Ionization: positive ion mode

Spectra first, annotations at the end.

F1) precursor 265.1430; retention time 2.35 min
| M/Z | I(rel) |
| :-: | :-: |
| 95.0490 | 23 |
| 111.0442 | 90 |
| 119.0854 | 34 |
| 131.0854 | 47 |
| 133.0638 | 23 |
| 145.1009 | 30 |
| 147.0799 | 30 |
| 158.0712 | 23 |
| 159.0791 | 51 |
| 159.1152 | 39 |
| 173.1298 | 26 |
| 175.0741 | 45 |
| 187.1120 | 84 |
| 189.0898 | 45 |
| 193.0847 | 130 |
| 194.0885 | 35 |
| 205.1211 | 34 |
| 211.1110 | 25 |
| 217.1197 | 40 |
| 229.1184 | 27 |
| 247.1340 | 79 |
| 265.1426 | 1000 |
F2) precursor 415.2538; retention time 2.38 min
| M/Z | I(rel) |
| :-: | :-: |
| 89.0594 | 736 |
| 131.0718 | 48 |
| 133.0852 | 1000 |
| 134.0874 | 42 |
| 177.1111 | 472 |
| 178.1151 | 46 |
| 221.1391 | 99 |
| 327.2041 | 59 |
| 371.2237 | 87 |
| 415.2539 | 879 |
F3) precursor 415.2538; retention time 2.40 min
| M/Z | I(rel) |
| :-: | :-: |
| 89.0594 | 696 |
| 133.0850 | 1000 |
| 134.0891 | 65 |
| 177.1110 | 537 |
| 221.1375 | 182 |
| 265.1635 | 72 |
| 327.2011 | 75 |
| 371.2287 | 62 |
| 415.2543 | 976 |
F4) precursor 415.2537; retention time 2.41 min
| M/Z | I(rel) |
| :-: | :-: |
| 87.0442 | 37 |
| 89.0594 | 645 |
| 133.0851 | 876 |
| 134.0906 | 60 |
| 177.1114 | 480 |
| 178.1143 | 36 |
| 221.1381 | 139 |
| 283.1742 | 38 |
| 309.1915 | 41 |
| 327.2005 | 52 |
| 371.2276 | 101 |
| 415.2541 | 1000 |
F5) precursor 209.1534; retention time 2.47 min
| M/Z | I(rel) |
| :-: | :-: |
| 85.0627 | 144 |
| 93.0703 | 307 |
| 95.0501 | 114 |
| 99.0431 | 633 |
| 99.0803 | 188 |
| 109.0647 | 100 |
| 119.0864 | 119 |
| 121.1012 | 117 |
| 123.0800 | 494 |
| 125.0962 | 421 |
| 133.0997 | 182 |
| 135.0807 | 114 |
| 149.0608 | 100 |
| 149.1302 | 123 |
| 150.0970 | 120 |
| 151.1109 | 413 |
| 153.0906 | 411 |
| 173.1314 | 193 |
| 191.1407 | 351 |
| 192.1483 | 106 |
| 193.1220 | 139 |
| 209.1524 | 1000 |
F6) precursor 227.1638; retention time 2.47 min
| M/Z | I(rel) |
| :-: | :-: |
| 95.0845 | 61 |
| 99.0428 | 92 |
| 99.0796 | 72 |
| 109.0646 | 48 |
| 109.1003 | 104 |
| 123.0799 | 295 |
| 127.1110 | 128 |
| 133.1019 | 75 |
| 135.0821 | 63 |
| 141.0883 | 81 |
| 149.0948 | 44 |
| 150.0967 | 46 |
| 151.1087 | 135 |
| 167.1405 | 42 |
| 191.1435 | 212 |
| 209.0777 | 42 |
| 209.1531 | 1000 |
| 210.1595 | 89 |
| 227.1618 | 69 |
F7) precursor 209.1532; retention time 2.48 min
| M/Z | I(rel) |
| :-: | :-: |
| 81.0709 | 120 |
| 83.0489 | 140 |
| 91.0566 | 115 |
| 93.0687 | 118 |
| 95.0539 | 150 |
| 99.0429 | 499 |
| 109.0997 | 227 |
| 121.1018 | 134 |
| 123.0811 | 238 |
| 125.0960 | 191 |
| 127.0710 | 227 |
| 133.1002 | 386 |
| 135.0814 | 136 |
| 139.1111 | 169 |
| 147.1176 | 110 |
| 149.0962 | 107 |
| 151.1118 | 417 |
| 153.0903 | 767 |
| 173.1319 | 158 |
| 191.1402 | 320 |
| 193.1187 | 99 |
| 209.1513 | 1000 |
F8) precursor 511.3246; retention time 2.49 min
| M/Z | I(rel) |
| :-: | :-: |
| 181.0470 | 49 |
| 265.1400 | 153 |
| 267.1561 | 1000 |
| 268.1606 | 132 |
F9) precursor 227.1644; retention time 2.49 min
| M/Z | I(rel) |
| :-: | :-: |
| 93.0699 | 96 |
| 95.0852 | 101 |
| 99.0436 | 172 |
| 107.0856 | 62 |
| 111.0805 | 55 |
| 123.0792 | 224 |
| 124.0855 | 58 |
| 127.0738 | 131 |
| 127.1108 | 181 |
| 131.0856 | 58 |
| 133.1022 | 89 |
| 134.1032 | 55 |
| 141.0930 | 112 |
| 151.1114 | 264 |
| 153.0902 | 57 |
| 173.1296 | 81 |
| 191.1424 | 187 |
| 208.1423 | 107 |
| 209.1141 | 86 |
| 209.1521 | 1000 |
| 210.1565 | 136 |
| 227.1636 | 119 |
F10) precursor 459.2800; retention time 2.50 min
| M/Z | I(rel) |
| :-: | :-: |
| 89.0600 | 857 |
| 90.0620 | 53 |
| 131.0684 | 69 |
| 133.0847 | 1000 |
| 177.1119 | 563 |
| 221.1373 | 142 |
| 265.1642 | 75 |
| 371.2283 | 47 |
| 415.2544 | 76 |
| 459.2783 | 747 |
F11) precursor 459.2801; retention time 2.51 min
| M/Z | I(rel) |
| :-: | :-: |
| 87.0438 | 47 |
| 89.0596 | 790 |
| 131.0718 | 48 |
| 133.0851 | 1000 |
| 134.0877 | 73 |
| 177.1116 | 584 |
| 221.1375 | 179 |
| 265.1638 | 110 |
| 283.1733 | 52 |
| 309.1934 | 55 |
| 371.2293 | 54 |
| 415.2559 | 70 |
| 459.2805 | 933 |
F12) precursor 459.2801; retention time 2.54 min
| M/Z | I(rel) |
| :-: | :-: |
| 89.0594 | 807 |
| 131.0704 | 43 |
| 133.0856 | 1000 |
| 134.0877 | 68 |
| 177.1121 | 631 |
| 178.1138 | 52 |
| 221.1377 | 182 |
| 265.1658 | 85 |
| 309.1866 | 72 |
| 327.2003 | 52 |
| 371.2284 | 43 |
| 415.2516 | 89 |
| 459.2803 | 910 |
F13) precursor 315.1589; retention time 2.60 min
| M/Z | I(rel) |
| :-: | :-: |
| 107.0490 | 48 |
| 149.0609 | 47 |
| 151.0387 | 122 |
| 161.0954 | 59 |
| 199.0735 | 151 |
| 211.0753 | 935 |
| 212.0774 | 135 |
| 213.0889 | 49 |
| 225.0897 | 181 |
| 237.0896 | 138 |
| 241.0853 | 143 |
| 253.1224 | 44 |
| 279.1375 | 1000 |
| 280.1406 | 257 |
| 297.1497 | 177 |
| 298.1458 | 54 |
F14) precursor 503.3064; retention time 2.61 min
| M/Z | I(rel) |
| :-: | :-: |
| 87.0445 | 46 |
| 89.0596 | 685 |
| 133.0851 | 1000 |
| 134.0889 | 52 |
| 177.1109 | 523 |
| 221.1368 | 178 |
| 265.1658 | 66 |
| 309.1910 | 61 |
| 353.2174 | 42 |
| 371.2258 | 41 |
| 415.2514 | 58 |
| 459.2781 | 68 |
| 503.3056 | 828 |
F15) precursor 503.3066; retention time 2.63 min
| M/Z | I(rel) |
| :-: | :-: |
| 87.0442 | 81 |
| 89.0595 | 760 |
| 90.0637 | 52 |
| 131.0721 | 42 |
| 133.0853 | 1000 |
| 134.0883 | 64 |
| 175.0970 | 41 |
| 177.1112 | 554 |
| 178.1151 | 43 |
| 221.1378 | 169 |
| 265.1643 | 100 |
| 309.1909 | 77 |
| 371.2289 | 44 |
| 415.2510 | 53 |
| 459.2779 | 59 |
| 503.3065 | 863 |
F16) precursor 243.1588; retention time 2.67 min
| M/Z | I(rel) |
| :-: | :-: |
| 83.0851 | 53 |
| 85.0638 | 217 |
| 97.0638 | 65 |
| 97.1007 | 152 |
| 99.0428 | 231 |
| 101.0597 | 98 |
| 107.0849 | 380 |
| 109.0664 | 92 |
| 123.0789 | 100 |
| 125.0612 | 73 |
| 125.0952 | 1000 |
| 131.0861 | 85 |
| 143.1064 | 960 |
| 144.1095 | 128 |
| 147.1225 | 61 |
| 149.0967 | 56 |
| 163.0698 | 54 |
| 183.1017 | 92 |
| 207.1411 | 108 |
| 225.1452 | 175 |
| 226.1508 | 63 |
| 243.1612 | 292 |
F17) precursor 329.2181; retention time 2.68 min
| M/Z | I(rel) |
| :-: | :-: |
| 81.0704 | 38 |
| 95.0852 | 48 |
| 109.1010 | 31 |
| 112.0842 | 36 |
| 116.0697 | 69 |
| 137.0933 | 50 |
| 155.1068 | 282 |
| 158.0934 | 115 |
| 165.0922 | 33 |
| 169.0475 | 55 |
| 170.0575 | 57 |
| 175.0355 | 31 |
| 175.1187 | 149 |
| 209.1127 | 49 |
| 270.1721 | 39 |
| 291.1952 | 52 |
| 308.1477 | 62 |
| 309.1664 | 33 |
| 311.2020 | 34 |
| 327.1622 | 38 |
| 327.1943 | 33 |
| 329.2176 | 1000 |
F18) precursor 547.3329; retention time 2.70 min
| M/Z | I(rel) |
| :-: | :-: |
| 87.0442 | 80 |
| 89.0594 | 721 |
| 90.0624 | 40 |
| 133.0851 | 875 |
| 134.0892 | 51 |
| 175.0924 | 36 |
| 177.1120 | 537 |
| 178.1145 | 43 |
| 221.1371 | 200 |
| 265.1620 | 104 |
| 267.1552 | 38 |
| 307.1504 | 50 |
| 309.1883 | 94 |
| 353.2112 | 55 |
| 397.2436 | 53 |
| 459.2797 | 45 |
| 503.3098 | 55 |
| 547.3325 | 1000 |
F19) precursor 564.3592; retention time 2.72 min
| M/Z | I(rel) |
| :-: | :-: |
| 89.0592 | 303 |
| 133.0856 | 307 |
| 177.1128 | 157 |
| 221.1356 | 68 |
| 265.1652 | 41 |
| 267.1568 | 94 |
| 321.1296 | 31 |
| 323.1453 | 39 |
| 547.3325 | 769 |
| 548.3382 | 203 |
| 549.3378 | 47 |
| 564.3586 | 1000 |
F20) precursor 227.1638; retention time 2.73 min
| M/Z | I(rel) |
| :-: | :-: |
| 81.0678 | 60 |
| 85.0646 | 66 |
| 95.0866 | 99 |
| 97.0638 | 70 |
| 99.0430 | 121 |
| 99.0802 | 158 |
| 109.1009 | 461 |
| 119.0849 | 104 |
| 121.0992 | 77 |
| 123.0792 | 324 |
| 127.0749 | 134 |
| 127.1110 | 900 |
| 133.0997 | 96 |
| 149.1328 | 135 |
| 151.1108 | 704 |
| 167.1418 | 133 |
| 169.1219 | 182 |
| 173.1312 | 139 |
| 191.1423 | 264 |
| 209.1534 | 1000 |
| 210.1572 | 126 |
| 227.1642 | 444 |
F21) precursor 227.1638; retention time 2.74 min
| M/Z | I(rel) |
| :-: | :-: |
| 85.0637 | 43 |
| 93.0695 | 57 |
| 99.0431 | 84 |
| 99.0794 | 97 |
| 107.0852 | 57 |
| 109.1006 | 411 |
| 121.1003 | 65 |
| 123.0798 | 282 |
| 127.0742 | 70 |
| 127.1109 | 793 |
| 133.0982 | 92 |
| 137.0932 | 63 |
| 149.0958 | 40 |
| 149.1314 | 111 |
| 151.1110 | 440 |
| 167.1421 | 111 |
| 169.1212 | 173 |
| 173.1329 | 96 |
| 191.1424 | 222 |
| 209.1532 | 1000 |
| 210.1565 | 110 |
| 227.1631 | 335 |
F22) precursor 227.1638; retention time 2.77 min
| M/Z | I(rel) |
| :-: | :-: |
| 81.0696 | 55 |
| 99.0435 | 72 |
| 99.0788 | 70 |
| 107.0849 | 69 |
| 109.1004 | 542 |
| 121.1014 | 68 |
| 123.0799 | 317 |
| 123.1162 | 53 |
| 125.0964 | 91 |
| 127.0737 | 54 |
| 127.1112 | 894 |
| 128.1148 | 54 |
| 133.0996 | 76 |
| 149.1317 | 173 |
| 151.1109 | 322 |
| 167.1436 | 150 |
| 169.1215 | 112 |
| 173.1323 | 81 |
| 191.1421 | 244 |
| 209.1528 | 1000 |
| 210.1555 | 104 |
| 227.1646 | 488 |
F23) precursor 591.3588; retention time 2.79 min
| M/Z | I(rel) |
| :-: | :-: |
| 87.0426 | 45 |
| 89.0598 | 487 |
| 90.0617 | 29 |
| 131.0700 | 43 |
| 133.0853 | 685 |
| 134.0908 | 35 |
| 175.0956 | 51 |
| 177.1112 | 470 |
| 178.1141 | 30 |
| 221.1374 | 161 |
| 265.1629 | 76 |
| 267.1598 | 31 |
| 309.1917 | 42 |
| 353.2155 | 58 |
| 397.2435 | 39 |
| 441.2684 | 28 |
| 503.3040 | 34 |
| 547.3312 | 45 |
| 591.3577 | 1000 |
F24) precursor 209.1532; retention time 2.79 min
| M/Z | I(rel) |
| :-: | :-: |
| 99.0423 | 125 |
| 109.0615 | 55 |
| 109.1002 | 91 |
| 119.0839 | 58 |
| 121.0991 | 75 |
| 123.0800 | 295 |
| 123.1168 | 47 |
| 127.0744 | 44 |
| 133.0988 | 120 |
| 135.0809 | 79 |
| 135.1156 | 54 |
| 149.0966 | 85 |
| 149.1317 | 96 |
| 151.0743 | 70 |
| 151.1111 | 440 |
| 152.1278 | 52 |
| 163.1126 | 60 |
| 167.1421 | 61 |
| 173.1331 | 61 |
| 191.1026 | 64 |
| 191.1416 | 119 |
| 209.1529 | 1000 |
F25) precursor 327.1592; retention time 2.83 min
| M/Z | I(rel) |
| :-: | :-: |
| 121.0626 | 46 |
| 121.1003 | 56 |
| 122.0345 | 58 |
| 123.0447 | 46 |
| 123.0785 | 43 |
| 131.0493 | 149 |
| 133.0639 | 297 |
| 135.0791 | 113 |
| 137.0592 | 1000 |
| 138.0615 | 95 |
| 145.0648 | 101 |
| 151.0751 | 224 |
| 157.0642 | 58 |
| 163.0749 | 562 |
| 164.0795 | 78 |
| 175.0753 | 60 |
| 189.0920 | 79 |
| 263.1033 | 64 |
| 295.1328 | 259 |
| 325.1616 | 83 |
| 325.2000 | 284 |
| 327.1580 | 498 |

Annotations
F1 (265.1430): The ion is C15H21O4+.
Peaks: m/z 95.0490 C6H7O+; m/z 111.0442 C6H7O2+; m/z 119.0854 C9H11+; m/z 131.0854 C10H11+; m/z 133.0638 C9H9O+; m/z 145.1009 C11H13+; m/z 147.0799 C10H11O+; m/z 158.0712 C11H10O+•; m/z 159.0791 C11H11O+; m/z 159.1152 C12H15+; m/z 175.0741 C11H11O2+ (loss of C4H10O2); m/z 189.0898 C12H13O2+ (loss of C3H8O2); m/z 193.0847 C11H13O3+ (loss of C4H8O); m/z 205.1211 C13H17O2+ (loss of C2H4O2); m/z 211.1110 C15H15O+ (loss of 3 H2O); m/z 265.1426 C15H21O4+ precursor
F2 (415.2538): Neutral formula C18H38O10 ([M+H]+); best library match Nonaethylene glycol, SMILES OCCOCCOCCOCCOCCOCCOCCOCCOCCO.
Peaks: m/z 89.0594 C4H9O2+ (piece *CCOCCO); m/z 133.0852 C6H13O3+ (piece *CCOCCOCCO); m/z 177.1111 C8H17O4+ (piece *CCOCCOCCOCCO); m/z 415.2539 C18H39O10+ precursor
F3 (415.2538): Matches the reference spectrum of Nonaethylene glycol. Formula C18H38O10, ion [M+H]+, structure OCCOCCOCCOCCOCCOCCOCCOCCOCCO.
Peaks: m/z 89.0594 C4H9O2+ (piece *CCOCCO); m/z 133.0850 C6H13O3+ (piece *CCOCCOCCO); m/z 177.1110 C8H17O4+ (piece *CCOCCOCCOCCO); m/z 221.1375 C10H21O5+ (piece *CCOCCOCCOCCOCCO); m/z 265.1635 C12H25O6+ (piece *CCOCCOCCOCCOCCOCCO); m/z 327.2011 C14H31O8+ (piece *OCCOCCOCCOCCOCCOCCOCCO); m/z 415.2543 C18H39O10+ precursor
F4 (415.2537): Level 2: Nonaethylene glycol | C18H38O10 | [M+H]+ | OCCOCCOCCOCCOCCOCCOCCOCCOCCO.
Peaks: m/z 87.0442 C4H7O2+; m/z 89.0594 C4H9O2+ (piece *CCOCCO); m/z 133.0851 C6H13O3+ (piece *CCOCCOCCO); m/z 177.1114 C8H17O4+ (piece *CCOCCOCCOCCO); m/z 221.1381 C10H21O5+ (piece *CCOCCOCCOCCOCCO); m/z 283.1742 C12H27O7+ (piece *OCCOCCOCCOCCOCCOCCO); m/z 327.2005 C14H31O8+ (piece *OCCOCCOCCOCCOCCOCCOCCO); m/z 371.2276 C16H35O9+ (loss of C2H4O); m/z 415.2541 C18H39O10+ precursor
F5 (209.1534): The ion is C13H21O2+. (p = 1.00).
Candidates for C13H20O2 [M+H]+, with the chance of each: CC(=O)C=CC12OC1(C)CCCC2(C)C 0.25; CC(C)=CC1=C(C)C(=O)C(O)CC1(C)C 0.07; Nectriatone C, CC(=O)C=CC1(C)C(C)CCC(=O)C1C 0.05; something else 0.63
Peaks: m/z 93.0703 C7H9+; m/z 99.0431 C5H7O2+; m/z 99.0803 C6H11O+; m/z 109.0647 C7H9O+; m/z 121.1012 C9H13+ (loss of C4H8O2); m/z 123.0800 C8H11O+ (loss of C5H10O); m/z 125.0962 C8H13O+ (loss of C5H8O); m/z 133.0997 C10H13+ (loss of C3H8O2); m/z 135.0807 C9H11O+ (loss of C4H10O); m/z 151.1109 C10H15O+ (loss of C3H6O); m/z 153.0906 C9H13O2+ (loss of C4H8); m/z 173.1314 C13H17+ (loss of 2 H2O); m/z 193.1220 C12H17O2+ (loss of CH4); m/z 209.1524 C13H21O2+ precursor
F6 (227.1638): Likely formula C13H22O3 ([M+H]+, ion C13H23O3+). (p = 0.94).
Peaks: m/z 95.0845 C7H11+; m/z 99.0428 C5H7O2+; m/z 99.0796 C6H11O+; m/z 109.0646 C7H9O+; m/z 109.1003 C8H13+; m/z 123.0799 C8H11O+; m/z 127.1110 C8H15O+; m/z 149.0948 C10H13O+ (loss of C3H10O2); m/z 209.1531 C13H21O2+ (loss of H2O); m/z 227.1618 C13H23O3+ precursor
F7 (209.1532): The ion is C13H21O2+.
Candidates for C13H20O2 [M+H]+, with the chance of each: CC(=O)C=CC12OC1(C)CCCC2(C)C 0.25; hydroxy-beta-ionone, CC(=O)C=CC1=C(C)CC(O)CC1(C)C 0.04; Nectriatone C, CC(=O)C=CC1(C)C(C)CCC(=O)C1C 0.03; something else 0.68
Peaks: m/z 83.0489 C5H7O+; m/z 93.0687 C7H9+; m/z 99.0429 C5H7O2+; m/z 125.0960 C8H13O+ (loss of C5H8O); m/z 133.1002 C10H13+ (loss of C3H8O2); m/z 139.1111 C9H15O+ (loss of C4H6O); m/z 149.0962 C10H13O+ (loss of C3H8O); m/z 151.1118 C10H15O+ (loss of C3H6O); m/z 153.0903 C9H13O2+ (loss of C4H8); m/z 173.1319 C13H17+ (loss of 2 H2O); m/z 209.1513 C13H21O2+ precursor
F8 (511.3246): The ion is C26H48NaO8+. (p = 0.98).
Peaks: m/z 181.0470 C7H10NaO4+; m/z 265.1400 C13H22NaO4+; m/z 267.1561 C13H24NaO4+
F9 (227.1644): The ion is C13H23O3+.
Peaks: m/z 93.0699 C7H9+; m/z 95.0852 C7H11+; m/z 99.0436 C5H7O2+; m/z 107.0856 C8H11+; m/z 111.0805 C7H11O+; m/z 123.0792 C8H11O+; m/z 127.1108 C8H15O+; m/z 131.0856 C10H11+ (loss of C3H12O3); m/z 151.1114 C10H15O+ (loss of C3H8O2); m/z 153.0902 C9H13O2+ (loss of C4H10O); m/z 191.1424 C13H19O+ (loss of 2 H2O); m/z 209.1521 C13H21O2+ (loss of H2O); m/z 227.1636 C13H23O3+ precursor
F10 (459.2800): Neutral formula C20H42O11 ([M+H]+); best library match decaethylene glycol, SMILES OCCOCCOCCOCCOCCOCCOCCOCCOCCOCCO.
Peaks: m/z 89.0600 C4H9O2+ (piece *CCOCCO); m/z 133.0847 C6H13O3+ (piece *CCOCCOCCO); m/z 177.1119 C8H17O4+ (piece *CCOCCOCCOCCO); m/z 221.1373 C10H21O5+ (piece *CCOCCOCCOCCOCCO); m/z 265.1642 C12H25O6+ (piece *CCOCCOCCOCCOCCOCCO); m/z 459.2783 C20H43O11+ precursor
F11 (459.2801): [M+H]+, C20H42O11, OCCOCCOCCOCCOCCOCCOCCOCCOCCOCCO, decaethylene glycol [level 2].
Peaks: m/z 87.0438 C4H7O2+; m/z 89.0596 C4H9O2+ (piece *CCOCCO); m/z 133.0851 C6H13O3+ (piece *CCOCCOCCO); m/z 177.1116 C8H17O4+ (piece *CCOCCOCCOCCO); m/z 221.1375 C10H21O5+ (piece *CCOCCOCCOCCOCCO); m/z 265.1638 C12H25O6+ (piece *CCOCCOCCOCCOCCOCCO); m/z 283.1733 C12H27O7+ (piece *OCCOCCOCCOCCOCCOCCO); m/z 459.2805 C20H43O11+ precursor
F12 (459.2801): Level 2: decaethylene glycol | C20H42O11 | [M+H]+ | C(COCCOCCOCCOCCOCCOCCOCCO)OCCOCCO.
Peaks: m/z 89.0594 C4H9O2+ (piece *CCOCCO); m/z 131.0704 C6H11O3+; m/z 133.0856 C6H13O3+ (piece *CCOCCOCCO); m/z 177.1121 C8H17O4+ (piece *CCOCCOCCOCCO); m/z 221.1377 C10H21O5+ (piece *CCOCCOCCOCCOCCO); m/z 327.2003 C14H31O8+ (piece *OCCOCCOCCOCCOCCOCCOCCO); m/z 415.2516 C18H39O10+ (loss of C2H4O); m/z 459.2803 C20H43O11+ precursor
F13 (315.1589): The ion is C19H23O4+.
Peaks: m/z 107.0490 C7H7O+; m/z 151.0387 C8H7O3+; m/z 161.0954 C11H13O+; m/z 211.0753 C14H11O2+; m/z 225.0897 C15H13O2+ (loss of C4H10O2); m/z 237.0896 C16H13O2+ (loss of C3H10O2); m/z 241.0853 C15H13O3+ (loss of C4H10O); m/z 253.1224 C17H17O2+ (loss of C2H6O2); m/z 279.1375 C19H19O2+ (loss of 2 H2O)
F14 (503.3064): Putatively undecaethylene glycol (C22H46O12, [M+H]+): OCCOCCOCCOCCOCCOCCOCCOCCOCCOCCOCCO.
Peaks: m/z 87.0445 C4H7O2+; m/z 89.0596 C4H9O2+ (piece *CCOCCO); m/z 133.0851 C6H13O3+ (piece *CCOCCOCCO); m/z 177.1109 C8H17O4+ (piece *CCOCCOCCOCCO); m/z 221.1368 C10H21O5+ (piece *CCOCCOCCOCCOCCO); m/z 503.3056 C22H47O12+ precursor
F15 (503.3066): C22H46O12, seen as [M+H]+. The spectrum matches undecaethylene glycol, C(COCCOCCOCCOCCOCCOCCOCCOCCOCCO)OCCO (MSI level 2).
Peaks: m/z 87.0442 C4H7O2+; m/z 89.0595 C4H9O2+ (piece *CCOCCO); m/z 133.0853 C6H13O3+ (piece *CCOCCOCCO); m/z 177.1112 C8H17O4+ (piece *CCOCCOCCOCCO); m/z 221.1378 C10H21O5+ (piece *CCOCCOCCOCCOCCO); m/z 265.1643 C12H25O6+ (piece *CCOCCOCCOCCOCCOCCO); m/z 503.3065 C22H47O12+ precursor
F16 (243.1588): The ion is C13H23O4+. (p = 0.97).
Peaks: m/z 83.0851 C6H11+; m/z 85.0638 C5H9O+; m/z 97.0638 C6H9O+; m/z 97.1007 C7H13+; m/z 99.0428 C5H7O2+; m/z 101.0597 C5H9O2+; m/z 107.0849 C8H11+; m/z 125.0952 C8H13O+; m/z 143.1064 C8H15O2+; m/z 183.1017 C10H15O3+ (loss of C3H8O)
F17 (329.2181): The ion is C15H29N4O4+. (p = 0.97).
Peaks: m/z 81.0704 C6H9+; m/z 95.0852 C7H11+; m/z 109.1010 C8H13+; m/z 116.0697 C5H10NO2+; m/z 137.0933 C7H11N3+•; m/z 155.1068 C9H15O2+; m/z 169.0475 C6H7N3O3+•; m/z 175.1187 C6H15N4O2+; m/z 329.2176 C15H29N4O4+ precursor
F18 (547.3329): The ion is C24H51O13+. (p = 0.99).
Peaks: m/z 87.0442 C4H7O2+; m/z 89.0594 C4H9O2+; m/z 133.0851 C6H13O3+; m/z 177.1120 C8H17O4+; m/z 221.1371 C10H21O5+; m/z 309.1883 C14H29O7+; m/z 459.2797 C20H43O11+ (loss of C4H8O2); m/z 547.3325 C24H51O13+ precursor
F19 (564.3592): dodecaethylene glycol, OCCOCCOCCOCCOCCOCCOCCOCCOCCOCCOCCOCCO; C24H50O13, [M+NH4]+. No standard was run.
Candidates for C24H50O13 [M+NH4]+, with the chance of each: dodecaethylene glycol, OCCOCCOCCOCCOCCOCCOCCOCCOCCOCCOCCOCCO 0.94; something else 0.06
Peaks: m/z 89.0592 C4H9O2+ (piece *CCOCCO); m/z 133.0856 C6H13O3+ (piece *CCOCCOCCO); m/z 547.3325 C24H51O13+ (loss of NH3); m/z 564.3586 C24H54NO13+ precursor
F20 (227.1638): Likely formula C13H22O3 ([M+H]+, ion C13H23O3+). (p = 0.90).
Candidates for C13H22O3 [M+H]+, with the chance of each: 6,6-dimethyl-2,5,10-undecanetrione, CC(=O)CCCC(C)(C)C(=O)CCC(C)=O 0.19; something else 0.81
Peaks: m/z 85.0646 C5H9O+; m/z 97.0638 C6H9O+; m/z 99.0430 C5H7O2+; m/z 99.0802 C6H11O+; m/z 109.1009 C8H13+; m/z 119.0849 C9H11+; m/z 123.0792 C8H11O+; m/z 127.0749 C7H11O2+; m/z 127.1110 C8H15O+; m/z 133.0997 C10H13+ (loss of C3H10O3); m/z 149.1328 C11H17+ (loss of C2H6O3); m/z 151.1108 C10H15O+ (loss of C3H8O2); m/z 167.1418 C11H19O+ (loss of C2H4O2); m/z 169.1219 C10H17O2+ (loss of C3H6O); m/z 173.1312 C13H17+ (loss of 3 H2O); m/z 191.1423 C13H19O+ (loss of 2 H2O); m/z 209.1534 C13H21O2+ (loss of H2O); m/z 227.1642 C13H23O3+ precursor
F21 (227.1638): Likely formula C13H22O3 ([M+H]+, ion C13H23O3+). (p = 0.90).
Candidates for C13H22O3 [M+H]+, with the chance of each: 6,6-dimethyl-2,5,10-undecanetrione, CC(=O)CCCC(C)(C)C(=O)CCC(C)=O 0.19; something else 0.81
Peaks: m/z 85.0637 C5H9O+; m/z 93.0695 C7H9+; m/z 99.0431 C5H7O2+; m/z 99.0794 C6H11O+; m/z 107.0852 C8H11+; m/z 109.1006 C8H13+; m/z 121.1003 C9H13+; m/z 123.0798 C8H11O+; m/z 127.0742 C7H11O2+; m/z 127.1109 C8H15O+; m/z 149.0958 C10H13O+ (loss of C3H10O2); m/z 149.1314 C11H17+ (loss of C2H6O3); m/z 151.1110 C10H15O+ (loss of C3H8O2); m/z 167.1421 C11H19O+ (loss of C2H4O2); m/z 169.1212 C10H17O2+ (loss of C3H6O); m/z 191.1424 C13H19O+ (loss of 2 H2O); m/z 209.1532 C13H21O2+ (loss of H2O); m/z 227.1631 C13H23O3+ precursor
F22 (227.1638): Likely formula C13H22O3 ([M+H]+, ion C13H23O3+). (p = 0.90).
Candidates for C13H22O3 [M+H]+, with the chance of each: 6,6-dimethyl-2,5,10-undecanetrione, CC(=O)CCCC(C)(C)C(=O)CCC(C)=O 0.19; something else 0.81
Peaks: m/z 81.0696 C6H9+; m/z 99.0435 C5H7O2+; m/z 107.0849 C8H11+; m/z 109.1004 C8H13+; m/z 121.1014 C9H13+; m/z 123.0799 C8H11O+; m/z 123.1162 C9H15+; m/z 125.0964 C8H13O+; m/z 127.1112 C8H15O+; m/z 149.1317 C11H17+ (loss of C2H6O3); m/z 151.1109 C10H15O+ (loss of C3H8O2); m/z 169.1215 C10H17O2+ (loss of C3H6O); m/z 173.1323 C13H17+ (loss of 3 H2O); m/z 191.1421 C13H19O+ (loss of 2 H2O); m/z 209.1528 C13H21O2+ (loss of H2O); m/z 227.1646 C13H23O3+ precursor
F23 (591.3588): Formula C26H54O14, ion [M+H]+. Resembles HO-PEG13-OH (OCCOCCOCCOCCOCCOCCOCCOCCOCCOCCOCCOCCOCCO) but not peak for peak; possibly an isomer.
Peaks: m/z 89.0598 C4H9O2+; m/z 131.0700 C6H11O3+; m/z 133.0853 C6H13O3+; m/z 175.0956 C8H15O4+; m/z 177.1112 C8H17O4+; m/z 221.1374 C10H21O5+; m/z 265.1629 C12H25O6+; m/z 591.3577 C26H55O14+ precursor
F24 (209.1532): The ion is C13H21O2+.
Candidates for C13H20O2 [M+H]+, with the chance of each: CC(=O)C=CC12OC1(C)CCCC2(C)C 0.09; 3,3,5-trimethyl-4-[(E)-3-oxobut-1-enyl]cyclohexan-1-one, CC(=O)C=CC1C(C)CC(=O)CC1(C)C 0.03; something else 0.88
Peaks: m/z 109.1002 C8H13+; m/z 123.0800 C8H11O+ (loss of C5H10O); m/z 123.1168 C9H15+ (loss of C4H6O2); m/z 127.0744 C7H11O2+ (loss of C6H10); m/z 135.0809 C9H11O+ (loss of C4H10O); m/z 135.1156 C10H15+ (loss of C3H6O2); m/z 149.1317 C11H17+ (loss of C2H4O2); m/z 151.0743 C9H11O2+ (loss of C4H10); m/z 151.1111 C10H15O+ (loss of C3H6O); m/z 167.1421 C11H19O+ (loss of C2H2O); m/z 191.1416 C13H19O+ (loss of H2O); m/z 209.1529 C13H21O2+ precursor
F25 (327.1592): The ion is C20H23O4+.
Peaks: m/z 121.1003 C9H13+; m/z 131.0493 C9H7O+; m/z 133.0639 C9H9O+; m/z 135.0791 C9H11O+; m/z 137.0592 C8H9O2+; m/z 145.0648 C10H9O+; m/z 151.0751 C9H11O2+; m/z 157.0642 C11H9O+; m/z 163.0749 C10H11O2+; m/z 175.0753 C11H11O2+; m/z 295.1328 C19H19O3+ (loss of CH4O); m/z 327.1580 C20H23O4+ precursor
